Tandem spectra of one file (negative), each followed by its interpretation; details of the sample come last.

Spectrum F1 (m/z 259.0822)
strong (>30%): 59.0139 [C2H3O2-] 87.0088 [C3H3O3-] 99.0452 [C5H7O2-] 143.0713 [C7H11O3-]
medium (5-30%): 243.7417 244.2107
Best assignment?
Composition C11H15O7-; not identified further. Confidence 0.99. Retention 1799 s. Collision energy 30.

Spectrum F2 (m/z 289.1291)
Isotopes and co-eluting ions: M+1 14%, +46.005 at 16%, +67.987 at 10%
strong (>30%): 59.0136 [C2H3O2-]
medium (5-30%): 87.0088 [C3H3O3-] 113.0609 [C6H9O2-] 289.1290 [C13H21O7- (precursor)]
What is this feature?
Composition C13H21O7-; not identified further. Confidence 0.98. Retention 1798 s. Collision energy 30.

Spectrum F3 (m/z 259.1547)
strong (>30%): 59.0138 [C2H3O2-] 87.0088 [C3H3O3-] 259.1554 [C13H23O5- (precursor)]
medium (5-30%): 88.8736 99.0453 [C5H7O2-] 101.1290 118.1094 184.0359
What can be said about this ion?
Composition C13H23O5-; not identified further. Confidence 0.99. Retention 1798 s. Collision energy 30.

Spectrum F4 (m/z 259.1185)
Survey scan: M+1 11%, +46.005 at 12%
strong (>30%): 59.0139 [C2H3O2-] 87.0088 [C3H3O3-] 143.0713 [C7H11O3-] 259.1195 [C12H19O6- (precursor)]
medium (5-30%): 58.0263 193.8452 251.1750
Which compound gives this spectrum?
Composition C12H19O6-; not identified further. Confidence 0.99. Retention 1800 s. Collision energy 30.

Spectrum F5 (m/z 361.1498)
strong (>30%): 59.0139 [C2H3O2-]
medium (5-30%): 57.0349 [C3H5O-] 75.0400 78.0386 99.0459 [C5H7O2-]
What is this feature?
Composition C16H25O9-; not identified further. Confidence 0.98. Retention 1798 s. Collision energy 30.

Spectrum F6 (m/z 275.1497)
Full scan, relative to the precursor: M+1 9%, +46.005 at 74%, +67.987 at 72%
strong (>30%): 59.0140 [C2H3O2-] 72.8853 93.0102 99.0458 [C5H7O2-] 275.1507 [C13H23O6- (precursor)]
Annotation?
Composition C13H23O6-; not identified further. Confidence 0.96. Retention 1798 s. Collision energy 30.

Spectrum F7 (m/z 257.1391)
strong (>30%): 57.0346 [C3H5O-] 87.0085 [C3H3O3-] 97.0650 [C6H9O-] 153.0917 [C9H13O2-] 232.9695 257.1399 [C13H21O5- (precursor)]
What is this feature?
Composition C13H21O5-; not identified further. Confidence 0.94. Retention 1798 s. Collision energy 30.

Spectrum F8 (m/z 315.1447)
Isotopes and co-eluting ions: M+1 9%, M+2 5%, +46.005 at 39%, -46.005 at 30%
strong (>30%): 59.0138 [C2H3O2-]
medium (5-30%): 57.0346 [C3H5O-] 73.0293 [C3H5O2-] 87.0086 [C3H3O3-] 87.0449 [C4H7O2-] 97.0656 [C6H9O-] 113.0608 [C6H9O2-] 143.0713 [C7H11O3-] 255.1252 255.2338 297.2421 315.1450 [C15H23O7- (precursor)]
weak (<5%): 99.0449 [C5H7O2-] 127.0399 [C6H7O3-]
Identity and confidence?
Best ion formula, uncertain: C15H23O7-. Confidence 0.69. Retention 1798 s. Collision energy 30.

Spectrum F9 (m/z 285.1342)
strong (>30%): 59.0139 [C2H3O2-] 87.0089 [C3H3O3-] 241.0317
Which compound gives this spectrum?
Composition C14H21O6-; not identified further. Confidence 0.90. Retention 1799 s. Collision energy 30.

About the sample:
Source: Caenorhabditis elegans
Mass spectrometer: Thermo Orbitrap ID-X Tribrid
Study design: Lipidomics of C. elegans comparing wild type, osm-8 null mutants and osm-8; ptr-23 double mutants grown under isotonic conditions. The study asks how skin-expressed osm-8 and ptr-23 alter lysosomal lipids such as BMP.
Material: whole worms (day 1 adults)
Genotype: osm-8(dr170) mutant
Medium: NGM plates with OP50, 51 mM NaCl
Time: day 1 adult
Method: negative mode lipidomics, C18
Study: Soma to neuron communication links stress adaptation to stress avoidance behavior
